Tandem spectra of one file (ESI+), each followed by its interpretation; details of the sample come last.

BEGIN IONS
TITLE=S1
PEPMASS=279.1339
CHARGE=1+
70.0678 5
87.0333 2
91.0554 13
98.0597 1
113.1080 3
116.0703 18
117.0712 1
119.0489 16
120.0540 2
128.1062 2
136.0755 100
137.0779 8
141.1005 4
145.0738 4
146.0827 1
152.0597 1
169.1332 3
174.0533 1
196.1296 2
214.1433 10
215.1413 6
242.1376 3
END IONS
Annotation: [M+H]+ of C14H18N2O4. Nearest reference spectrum tyrosyl-proline, NC(Cc1ccc(O)cc1)C(=O)N1CCCC1C(=O)O; the fit is partial, so an isomer is as likely. Compound class: Organic acids and derivatives / Carboxylic acids and derivatives. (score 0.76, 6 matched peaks). Observed at 42 s.
Peak formulas, by exact mass: 136.0755: C8H10NO+ | 119.0489: C8H7O+ | 116.0703: C5H10NO2+ | 91.0554: C7H7+

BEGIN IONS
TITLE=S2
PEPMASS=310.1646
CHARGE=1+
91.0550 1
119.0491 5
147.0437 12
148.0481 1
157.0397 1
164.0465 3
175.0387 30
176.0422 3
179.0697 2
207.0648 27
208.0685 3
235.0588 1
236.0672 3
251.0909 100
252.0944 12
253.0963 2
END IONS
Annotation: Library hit: Sinapine; C16H24NO5; [M]+; O(C)c1cc(C=CC(=O)OCC[N+](C)(C)C)cc(OC)c1O. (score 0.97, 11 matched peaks). Observed at 187 s.
Peak formulas, by exact mass: 251.0909: C13H15O5+ (loss of C3H9N) | 207.0648: C11H11O4+ | 179.0697: C10H11O3+ | 147.0437: C9H7O2+ coumaroyl acylium | 119.0491: C8H7O+

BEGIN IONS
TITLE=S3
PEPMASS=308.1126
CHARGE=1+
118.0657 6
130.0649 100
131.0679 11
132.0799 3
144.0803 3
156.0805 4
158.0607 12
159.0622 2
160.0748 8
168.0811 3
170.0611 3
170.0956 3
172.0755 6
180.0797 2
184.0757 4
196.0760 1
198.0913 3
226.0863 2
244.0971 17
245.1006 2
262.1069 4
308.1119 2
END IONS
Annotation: Ion C15H18NO6+, likely [M+H]+ of C15H17NO6; structure open. Estimated probability 0.98. Observed at 174 s.
Peak formulas, by exact mass: 308.1119: C15H18NO6+ (precursor) | 262.1069: C14H16NO4+ (loss of CH2O2) | 244.0971: C14H14NO3+ (loss of CH2O2 + H2O) | 172.0755: C11H10NO+ | 160.0748: C10H10NO+ | 158.0607: C10H8NO+ | 156.0805: C11H10N+ | 130.0649: C9H8N+ | 118.0657: C8H8N+

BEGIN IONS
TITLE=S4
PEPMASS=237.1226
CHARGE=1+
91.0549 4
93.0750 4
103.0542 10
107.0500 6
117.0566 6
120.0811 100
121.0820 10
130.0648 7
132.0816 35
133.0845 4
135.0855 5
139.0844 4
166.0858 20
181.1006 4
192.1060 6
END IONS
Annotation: Ion C12H17N2O3+, likely [M+H]+ of C12H16N2O3; structure open. Likely class: Carboxylic acids and derivatives. Estimated probability 0.97. Observed at 58 s.
Peak formulas, by exact mass: 166.0858: C9H12NO2+ (loss of C3H5NO) | 132.0816: C9H10N+ | 130.0648: C9H8N+ | 120.0811: C8H10N+ | 107.0500: C7H7O+ | 103.0542: C8H7+

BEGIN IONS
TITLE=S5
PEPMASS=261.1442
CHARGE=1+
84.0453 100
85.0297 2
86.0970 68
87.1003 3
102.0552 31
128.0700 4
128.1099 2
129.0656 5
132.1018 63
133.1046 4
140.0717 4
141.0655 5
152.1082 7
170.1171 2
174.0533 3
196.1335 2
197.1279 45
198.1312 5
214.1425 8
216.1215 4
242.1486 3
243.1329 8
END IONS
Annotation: Ion C11H21N2O5+, likely [M+H]+ of C11H20N2O5; structure open. Likely class: Carboxylic acids and derivatives. Estimated probability 0.99. Observed at 42 s.
Peak formulas, by exact mass: 243.1329: C11H19N2O4+ (loss of H2O) | 197.1279: C10H17N2O2+ (loss of CH2O2 + H2O) | 152.1082: C9H14NO+ | 141.0655: C6H9N2O2+ | 140.0717: C7H10NO2+ | 132.1018: C6H14NO2+ | 129.0656: C5H9N2O2+ | 102.0552: C4H8NO2+ | 86.0970: C5H12N+ | 84.0453: C4H6NO+
Candidates for C11H20N2O5 [M+H]+, with the chance of each: 50% Glu-Leu, CC(C)CC(NC(=O)C(N)CCC(=O)O)C(=O)O | 4% glutamylisoleucine, CCC(C)C(NC(=O)C(N)CCC(=O)O)C(=O)O | 46% other

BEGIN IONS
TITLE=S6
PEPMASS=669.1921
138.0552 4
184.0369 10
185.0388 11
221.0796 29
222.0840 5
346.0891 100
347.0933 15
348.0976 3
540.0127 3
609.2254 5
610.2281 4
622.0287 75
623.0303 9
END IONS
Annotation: Unassigned. Observed at 183 s.

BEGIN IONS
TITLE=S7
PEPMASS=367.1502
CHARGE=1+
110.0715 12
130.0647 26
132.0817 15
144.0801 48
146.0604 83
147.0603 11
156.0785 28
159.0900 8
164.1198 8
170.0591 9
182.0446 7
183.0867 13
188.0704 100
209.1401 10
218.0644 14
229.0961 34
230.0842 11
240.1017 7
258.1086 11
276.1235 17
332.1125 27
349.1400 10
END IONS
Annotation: C17H22N2O7, [M+H]+: 1-beta-D-Glucopyranosyl-L-tryptophan or an isomer (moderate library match). NC(Cc1cn(C2OC(CO)C(O)C(O)C2O)c2ccccc12)C(=O)O. Class: Nucleosides, nucleotides, and analogues > Nucleoside and nucleotide analogues. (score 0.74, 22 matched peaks). Observed at 52 s.
Peak formulas, by exact mass: 332.1125: C17H18NO6+ (loss of H2O + NH3) | 276.1235: C15H18NO4+ (loss of C2H5NO3) | 240.1017: C15H14NO2+ | 229.0961: C13H13N2O2+ | 218.0644: C8H12NO6+ | 188.0704: C11H10NO2+ | 183.0867: C6H15O6+ | 170.0591: C11H8NO+ | 146.0604: C9H8NO+ | 144.0801: C10H10N+ | 132.0817: C9H10N+ | 130.0647: C9H8N+

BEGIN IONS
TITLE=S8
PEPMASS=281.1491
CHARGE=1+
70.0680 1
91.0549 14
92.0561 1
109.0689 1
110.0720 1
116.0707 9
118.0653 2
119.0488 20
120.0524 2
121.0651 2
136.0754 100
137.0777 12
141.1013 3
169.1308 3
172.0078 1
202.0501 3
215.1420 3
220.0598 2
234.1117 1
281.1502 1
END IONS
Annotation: Tentative: Tyrosyl-Valine (C14H20N2O4, [M+H]+), CC(C)C(NC(=O)C(N)Cc1ccc(O)cc1)C(=O)O, or a close isomer. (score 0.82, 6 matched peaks). Observed at 41 s.
Peak formulas, by exact mass: 281.1502: C14H21N2O4+ (precursor) | 136.0754: C8H10NO+ | 121.0651: C8H9O+ | 119.0488: C8H7O+ | 116.0707: C5H10NO2+ | 91.0549: C7H7+

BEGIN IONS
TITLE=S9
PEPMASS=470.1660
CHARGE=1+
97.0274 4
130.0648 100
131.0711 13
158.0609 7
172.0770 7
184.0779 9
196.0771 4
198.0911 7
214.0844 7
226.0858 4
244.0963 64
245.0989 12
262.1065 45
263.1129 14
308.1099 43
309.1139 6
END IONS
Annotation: Composition C21H28NO11+; not identified further. Estimated probability 0.99. Observed at 153 s.
Peak formulas, by exact mass: 263.1129: C11H19O7+ | 262.1065: C14H16NO4+ | 244.0963: C14H14NO3+ | 198.0911: C13H12NO+ | 196.0771: C13H10NO+ | 172.0770: C11H10NO+ | 158.0609: C10H8NO+ | 130.0648: C9H8N+ | 97.0274: C5H5O2+

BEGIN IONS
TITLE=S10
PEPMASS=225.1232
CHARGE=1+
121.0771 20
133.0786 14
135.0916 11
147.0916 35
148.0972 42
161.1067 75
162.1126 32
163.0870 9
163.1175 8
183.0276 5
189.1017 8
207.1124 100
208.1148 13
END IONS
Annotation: Ion C11H17N2O3+, likely [M+H]+ of C11H16N2O3; structure open. Estimated probability 0.93. Observed at 171 s.
Peak formulas, by exact mass: 207.1124: C11H15N2O2+ (loss of H2O) | 189.1017: C11H13N2O+ (loss of 2 H2O) | 163.0870: C9H11N2O+ (loss of C2H6O2) | 161.1067: C10H13N2+ (loss of CH2O2 + H2O) | 148.0972: C6H14NO3+ (loss of C5H3N) | 147.0916: C9H11N2+ (loss of C2H6O3) | 135.0916: C8H11N2+ (loss of C3H6O3) | 121.0771: C7H9N2+

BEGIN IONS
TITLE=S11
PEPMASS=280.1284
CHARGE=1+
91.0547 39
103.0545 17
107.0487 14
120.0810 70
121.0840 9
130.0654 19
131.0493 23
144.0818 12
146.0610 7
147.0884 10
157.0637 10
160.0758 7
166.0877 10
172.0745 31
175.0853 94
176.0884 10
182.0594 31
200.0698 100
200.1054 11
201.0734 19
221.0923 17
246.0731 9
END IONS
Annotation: Tentative: asparaginyl-phenylalanine (C13H17N3O4, [M+H]+), NC(=O)CC(N)C(=O)NC(Cc1ccccc1)C(=O)O, or a close isomer. Compound class: Organic acids and derivatives > Carboxylic acids and derivatives. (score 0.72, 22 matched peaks). Observed at 52 s.
Peak formulas, by exact mass: 221.0923: C11H13N2O3+ (loss of C2H5NO) | 200.0698: C12H10NO2+ (loss of CH8N2O2) | 182.0594: C12H8NO+ (loss of CH10N2O3) | 172.0745: C11H10NO+ | 166.0877: C9H12NO2+ | 131.0493: C9H7O+ | 130.0654: C9H8N+ | 120.0810: C8H10N+ | 107.0487: C7H7O+ | 103.0545: C8H7+ | 91.0547: C7H7+

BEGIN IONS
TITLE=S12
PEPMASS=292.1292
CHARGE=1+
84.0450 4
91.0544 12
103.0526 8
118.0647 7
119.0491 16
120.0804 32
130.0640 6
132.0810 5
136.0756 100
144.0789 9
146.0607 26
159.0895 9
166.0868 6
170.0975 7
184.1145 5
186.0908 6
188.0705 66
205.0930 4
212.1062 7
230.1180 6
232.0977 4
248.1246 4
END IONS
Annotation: Composition C14H18N3O4+; not identified further. Estimated probability 0.99. Observed at 91 s.
Peak formulas, by exact mass: 188.0705: C11H10NO2+ | 186.0908: C12H12NO+ | 170.0975: C12H12N+ | 166.0868: C9H12NO2+ | 146.0607: C9H8NO+ | 136.0756: C8H10NO+ | 132.0810: C9H10N+ | 130.0640: C9H8N+ | 120.0804: C8H10N+ | 119.0491: C8H7O+ | 118.0647: C8H8N+ | 91.0544: C7H7+ | 84.0450: C4H6NO+
Candidates for C14H17N3O4 [M+H]+, with the chance of each: 30% NC(CO)C(=O)NC(Cc1c[nH]c2ccccc12)C(=O)O | 3% Trp-Ser, NC(Cc1c[nH]c2ccccc12)C(=O)NC(CO)C(=O)O | 67% other

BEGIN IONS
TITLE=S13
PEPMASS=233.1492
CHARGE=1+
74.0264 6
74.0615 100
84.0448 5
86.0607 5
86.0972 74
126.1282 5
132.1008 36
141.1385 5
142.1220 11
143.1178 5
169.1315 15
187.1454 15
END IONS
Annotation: Level 3: C10H20N2O4 | [M+H]+ | Threonylleucine or isomer | CC(C)CC(NC(=O)C(N)C(C)O)C(=O)O. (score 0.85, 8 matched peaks). Observed at 40 s.
Peak formulas, by exact mass: 187.1454: C9H19N2O2+ (loss of CH2O2) | 143.1178: C7H15N2O+ (loss of C3H6O3) | 142.1220: C8H16NO+ (loss of C2H5NO3) | 132.1008: C6H14NO2+ | 86.0972: C5H12N+ | 84.0448: C4H6NO+ | 74.0615: C3H8NO+

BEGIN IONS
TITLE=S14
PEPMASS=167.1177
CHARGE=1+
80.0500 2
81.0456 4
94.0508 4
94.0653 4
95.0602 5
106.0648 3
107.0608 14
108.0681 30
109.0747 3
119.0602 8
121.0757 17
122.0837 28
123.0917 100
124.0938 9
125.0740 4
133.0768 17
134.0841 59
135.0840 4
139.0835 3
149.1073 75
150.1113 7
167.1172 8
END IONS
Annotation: Ion C9H15N2O+, likely [M+H]+ of C9H14N2O; structure open. Estimated probability 0.95. Observed at 187 s.
Peak formulas, by exact mass: 167.1172: C9H15N2O+ (precursor) | 149.1073: C9H13N2+ (loss of H2O) | 133.0768: C8H9N2+ (loss of CH6O) | 123.0917: C7H11N2+ (loss of C2H4O) | 121.0757: C7H9N2+ (loss of C2H6O) | 119.0602: C7H7N2+ (loss of C2H8O) | 107.0608: C6H7N2+ (loss of C3H8O) | 95.0602: C5H7N2+ (loss of C4H8O)

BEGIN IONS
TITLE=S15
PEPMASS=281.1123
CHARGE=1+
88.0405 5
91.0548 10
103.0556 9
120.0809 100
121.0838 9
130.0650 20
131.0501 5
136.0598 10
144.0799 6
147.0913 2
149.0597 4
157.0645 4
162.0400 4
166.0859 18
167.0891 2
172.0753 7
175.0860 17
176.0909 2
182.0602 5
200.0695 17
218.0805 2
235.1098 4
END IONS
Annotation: [M+H]+ of C13H16N2O5. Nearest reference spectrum Asp-Phe, NC(CC(=O)O)C(O)=NC(Cc1ccccc1)C(=O)O; the fit is partial, so an isomer is as likely. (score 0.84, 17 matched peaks). Observed at 61 s.
Peak formulas, by exact mass: 235.1098: C12H15N2O3+ (loss of CH2O2) | 218.0805: C12H12NO3+ (loss of CH5NO2) | 200.0695: C12H10NO2+ (loss of CH7NO3) | 182.0602: C12H8NO+ (loss of CH9NO4) | 175.0860: C10H11N2O+ | 172.0753: C11H10NO+ | 166.0859: C9H12NO2+ | 157.0645: C11H9O+ | 149.0597: C9H9O2+ | 144.0799: C10H10N+ | 131.0501: C9H7O+ | 130.0650: C9H8N+ | 120.0809: C8H10N+ | 103.0556: C8H7+ | 91.0548: C7H7+ | 88.0405: C3H6NO2+

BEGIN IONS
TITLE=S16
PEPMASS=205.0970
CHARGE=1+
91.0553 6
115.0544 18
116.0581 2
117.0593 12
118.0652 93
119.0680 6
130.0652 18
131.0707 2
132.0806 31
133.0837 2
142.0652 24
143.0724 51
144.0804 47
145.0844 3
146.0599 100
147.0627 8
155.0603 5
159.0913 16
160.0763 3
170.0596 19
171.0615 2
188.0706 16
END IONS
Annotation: [M+H]+, C11H12N2O2, NC(Cc1c[nH]c2ccccc12)C(=O)O, Tryptophan [level 2]. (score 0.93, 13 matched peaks). Observed at 55 s.
Peak formulas, by exact mass: 188.0706: C11H10NO2+ (loss of NH3) | 170.0596: C11H8NO+ (loss of H2O + NH3) | 159.0913: C10H11N2+ tryptophan immonium | 146.0599: C9H8NO+ (loss of C2H5NO) | 144.0804: C10H10N+ (loss of CH3NO2) | 142.0652: C10H8N+ (loss of CH5NO2) | 132.0806: C9H10N+ (loss of C2H3NO2) | 130.0652: C9H8N+ indolylmethyl (quinolinium) | 118.0652: C8H8N+ (loss of C3H5NO2) | 115.0544: C9H7+ (loss of C2H6N2O2) | 91.0553: C7H7+

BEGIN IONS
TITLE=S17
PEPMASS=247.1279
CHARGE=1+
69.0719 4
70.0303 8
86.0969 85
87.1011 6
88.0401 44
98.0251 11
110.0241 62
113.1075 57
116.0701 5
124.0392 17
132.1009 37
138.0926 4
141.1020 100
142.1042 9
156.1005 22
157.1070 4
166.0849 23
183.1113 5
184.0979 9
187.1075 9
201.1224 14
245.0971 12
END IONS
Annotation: [M+H]+ of C10H18N2O5. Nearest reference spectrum aspartylleucine, CC(C)CC(NC(=O)C(N)CC(=O)O)C(=O)O; the fit is partial, so an isomer is as likely. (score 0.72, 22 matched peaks). Observed at 41 s.
Peak formulas, by exact mass: 201.1224: C9H17N2O3+ (loss of CH2O2) | 187.1075: C8H15N2O3+ (loss of C2H4O2) | 184.0979: C9H14NO3+ (loss of CH5NO2) | 141.1020: C7H13N2O+ | 132.1009: C6H14NO2+ | 124.0392: C6H6NO2+ | 116.0701: C5H10NO2+ | 113.1075: C6H13N2+ | 110.0241: C5H4NO2+ | 98.0251: C4H4NO2+ | 88.0401: C3H6NO2+ | 86.0969: C5H12N+

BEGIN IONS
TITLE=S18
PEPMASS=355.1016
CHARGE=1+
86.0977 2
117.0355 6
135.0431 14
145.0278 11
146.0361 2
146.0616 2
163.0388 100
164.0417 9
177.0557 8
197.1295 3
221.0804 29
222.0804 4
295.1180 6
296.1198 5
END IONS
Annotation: [M+H]+ of C16H18O9. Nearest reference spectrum Chlorogenic Acid, O=C(C=Cc1ccc(O)c(O)c1)OC1CC(O)(C(=O)O)CC(O)C1O; the fit is partial, so an isomer is as likely. Ambiguous: Cryptochlorogenic acid (O=C(C=Cc1ccc(O)c(O)c1)OC1C(O)CC(O)(C(=O)O)CC1O) fits too. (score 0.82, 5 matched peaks). Observed at 133 s.
Peak formulas, by exact mass: 163.0388: C9H7O3+ | 145.0278: C9H5O2+ | 135.0431: C8H7O2+

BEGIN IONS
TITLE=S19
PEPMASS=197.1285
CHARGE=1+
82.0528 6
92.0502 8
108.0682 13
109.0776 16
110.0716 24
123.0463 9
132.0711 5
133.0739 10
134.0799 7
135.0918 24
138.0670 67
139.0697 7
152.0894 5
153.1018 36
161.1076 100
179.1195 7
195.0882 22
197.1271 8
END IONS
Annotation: Composition C10H17N2O2+; not identified further. Estimated probability 0.98. Observed at 97 s.
Peak formulas, by exact mass: 197.1271: C10H17N2O2+ (precursor) | 179.1195: C10H15N2O+ (loss of H2O) | 161.1076: C10H13N2+ (loss of 2 H2O) | 153.1018: C8H13N2O+ (loss of C2H4O) | 135.0918: C8H11N2+ (loss of C2H6O2) | 92.0502: C6H6N+

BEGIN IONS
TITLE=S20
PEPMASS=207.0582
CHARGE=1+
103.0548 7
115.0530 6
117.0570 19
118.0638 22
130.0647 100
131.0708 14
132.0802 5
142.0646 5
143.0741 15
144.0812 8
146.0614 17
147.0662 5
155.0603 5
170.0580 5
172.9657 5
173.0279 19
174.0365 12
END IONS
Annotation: Composition C10H11N2OS+; not identified further. Estimated probability 0.93. Observed at 68 s.
Peak formulas, by exact mass: 155.0603: C10H7N2+ (loss of H4OS) | 146.0614: C9H8NO+ (loss of CH3NS) | 144.0812: C10H10N+ (loss of HNOS) | 142.0646: C10H8N+ (loss of H3NOS) | 132.0802: C9H10N+ (loss of CHNOS) | 130.0647: C9H8N+ (loss of CH3NOS) | 115.0530: C9H7+ (loss of CH4N2OS) | 103.0548: C8H7+

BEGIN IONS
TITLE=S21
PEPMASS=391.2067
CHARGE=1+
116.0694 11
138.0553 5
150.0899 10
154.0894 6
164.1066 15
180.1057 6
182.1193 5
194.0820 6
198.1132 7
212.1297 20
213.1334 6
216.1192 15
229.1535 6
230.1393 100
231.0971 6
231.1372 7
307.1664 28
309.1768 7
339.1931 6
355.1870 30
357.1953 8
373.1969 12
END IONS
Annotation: Ion C17H31N2O8+, likely [M+H]+ of C17H30N2O8; structure open. Likely class: Carboxylic acids and derivatives. Estimated probability 0.90. Observed at 77 s.
Peak formulas, by exact mass: 373.1969: C17H29N2O7+ (loss of H2O) | 355.1870: C17H27N2O6+ (loss of 2 H2O) | 307.1664: C16H23N2O4+ (loss of CH8O4) | 231.1372: C15H19O2+ | 231.0971: C9H15N2O5+ | 230.1393: C11H20NO4+ | 229.1535: C11H21N2O3+ | 212.1297: C11H18NO3+ | 198.1132: C10H16NO3+ | 194.0820: C10H12NO3+ | 182.1193: C10H16NO2+ | 164.1066: C10H14NO+ | 138.0553: C7H8NO2+
Candidates for C17H30N2O8 [M+H]+, with the chance of each: 17% CC(C)CC(NCC(=O)C(O)C(O)C(O)CO)C(=O)N1CCCC1C(=O)O (in silico) | 3% CCC(C)C(NCC(=O)C(O)C(O)C(O)CO)C(=O)N1CCCC1C(=O)O (in silico) | 80% other

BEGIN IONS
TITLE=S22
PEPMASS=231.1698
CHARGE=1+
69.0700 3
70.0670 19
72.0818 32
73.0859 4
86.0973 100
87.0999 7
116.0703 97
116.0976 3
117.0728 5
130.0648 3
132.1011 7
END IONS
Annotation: Composition C11H23N2O3+; not identified further. Likely class: Carboxylic acids and derivatives. Estimated probability 1.00. Observed at 56 s.
Peak formulas, by exact mass: 132.1011: C6H14NO2+ (loss of C5H9NO) | 116.0703: C5H10NO2+ | 86.0973: C5H12N+ | 72.0818: C4H10N+

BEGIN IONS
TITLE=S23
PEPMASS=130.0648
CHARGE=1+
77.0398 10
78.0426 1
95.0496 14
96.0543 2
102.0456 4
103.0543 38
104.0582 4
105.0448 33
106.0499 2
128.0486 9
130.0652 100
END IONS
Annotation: Quinoline, C9H7N, [M+H]+, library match (level 2). SMILES c1ccc2ncccc2c1 Ambiguous: Isoquinoline (c1ccc2cnccc2c1) fits too. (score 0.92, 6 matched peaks). Observed at 176 s.
Peak formulas, by exact mass: 130.0652: C9H8N+ (precursor) | 103.0543: C8H7+ (loss of HCN) | 77.0398: C6H5+ (loss of C3H3N)

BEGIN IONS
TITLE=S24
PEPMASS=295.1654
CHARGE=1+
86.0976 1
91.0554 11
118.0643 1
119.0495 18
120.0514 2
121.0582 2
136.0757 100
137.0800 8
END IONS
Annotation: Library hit: H-Tyr-Leu-OH; C15H22N2O4; [M+H]+; CC(C)CC(NC(=O)C(N)Cc1ccc(O)cc1)C(=O)O. The isomer H-Tyr-Ile-OH (CCC(C)C(NC(=O)C(N)Cc1ccc(O)cc1)C(=O)O) fits about as well. Compound class: Organic acids and derivatives > Carboxylic acids and derivatives. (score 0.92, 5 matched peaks). Observed at 128 s.
Peak formulas, by exact mass: 136.0757: C8H10NO+ | 119.0495: C8H7O+ | 91.0554: C7H7+ | 86.0976: C5H12N+

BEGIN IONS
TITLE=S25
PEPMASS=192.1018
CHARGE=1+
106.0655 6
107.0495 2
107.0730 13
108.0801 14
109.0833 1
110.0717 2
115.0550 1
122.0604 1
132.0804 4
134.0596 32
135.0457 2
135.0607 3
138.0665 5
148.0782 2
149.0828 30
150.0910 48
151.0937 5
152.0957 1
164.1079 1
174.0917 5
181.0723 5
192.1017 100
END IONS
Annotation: Composition C11H14NO2+; not identified further. Likely class: Pyridines and derivatives. Estimated probability 1.00. Observed at 166 s.
Peak formulas, by exact mass: 192.1017: C11H14NO2+ (precursor) | 174.0917: C11H12NO+ (loss of H2O) | 150.0910: C9H12NO+ (loss of C2H2O) | 134.0596: C8H8NO+ (loss of C3H6O) | 132.0804: C9H10N+ (loss of C2H4O2) | 108.0801: C7H10N+ (loss of C4H4O2) | 107.0495: C7H7O+ (loss of C4H7NO) | 106.0655: C7H8N+ (loss of C4H6O2)

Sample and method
Source given for the study: food metagenome
Acquired on: maXis
Preparation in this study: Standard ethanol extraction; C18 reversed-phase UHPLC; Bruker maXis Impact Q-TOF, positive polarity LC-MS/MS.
Material: cauliflower
Method: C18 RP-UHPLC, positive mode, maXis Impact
Extract: ethanol
Treatment: raw
Title: GFOP - Food - Plate12 fruit vegetable
